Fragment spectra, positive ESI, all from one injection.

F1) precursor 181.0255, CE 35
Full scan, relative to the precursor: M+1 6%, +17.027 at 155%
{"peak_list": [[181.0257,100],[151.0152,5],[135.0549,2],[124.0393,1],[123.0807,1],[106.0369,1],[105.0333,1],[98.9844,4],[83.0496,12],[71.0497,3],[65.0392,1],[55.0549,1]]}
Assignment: Ion formula C5H10O5P+; adduct and structure open. (p = 0.96). tR 142 s.
Chance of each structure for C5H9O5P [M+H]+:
O=P12OCC(CO)(CO1)CO2 (0.31)
O=P1(O)OCC2(COC2)CO1 (in silico) (0.06)
something else (0.63)
Peak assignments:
181.0257 = C5H10O5P+ precursor
151.0152 = C4H8O4P+
98.9844 = H4O4P+
83.0496 = C5H7O+
71.0497 = C4H7O+
65.0392 = C5H5+
55.0549 = C4H7+

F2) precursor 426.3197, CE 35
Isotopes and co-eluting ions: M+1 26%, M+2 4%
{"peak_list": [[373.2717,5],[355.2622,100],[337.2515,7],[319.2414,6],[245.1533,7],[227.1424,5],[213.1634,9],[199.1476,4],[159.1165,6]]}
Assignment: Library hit: cholic acid; C24H40O5; [M+NH4]+; CC(CCC(=O)O)C1CCC2C3C(O)CC4CC(O)CCC4(C)C3CC(O)C12C. (Steroids and steroid derivatives). tR 121 s.
Peak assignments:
373.2717 = C24H37O3+
355.2622 = C24H35O2+
337.2515 = C24H33O+
227.1424 = C16H19O+
213.1634 = C16H21+
199.1476 = C15H19+
159.1165 = C12H15+

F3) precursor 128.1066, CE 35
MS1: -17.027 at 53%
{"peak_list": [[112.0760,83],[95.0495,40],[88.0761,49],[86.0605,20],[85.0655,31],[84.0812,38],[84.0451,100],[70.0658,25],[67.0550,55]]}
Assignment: Ion formula C7H14NO+; adduct and structure open. (p = 1.00). tR 141 s.
Peak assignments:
112.0760 = C6H10NO+
88.0761 = C4H10NO+
86.0605 = C4H8NO+
85.0655 = C5H9O+
84.0812 = C5H10N+
84.0451 = C4H6NO+
70.0658 = C4H8N+
67.0550 = C5H7+

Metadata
Source: Mus musculus
MS platform: Thermo Q Exactive Orbitrap
Preparation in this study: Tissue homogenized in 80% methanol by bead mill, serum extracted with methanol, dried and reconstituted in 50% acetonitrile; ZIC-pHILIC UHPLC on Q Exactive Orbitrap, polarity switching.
Material: maternal serum
Treatment: 13C-glucose infusion of dam for 3 hours
Genotype: wild type dam
Health: normal pregnancy (euglycemic)
Time: embryonic day 15
Dataset: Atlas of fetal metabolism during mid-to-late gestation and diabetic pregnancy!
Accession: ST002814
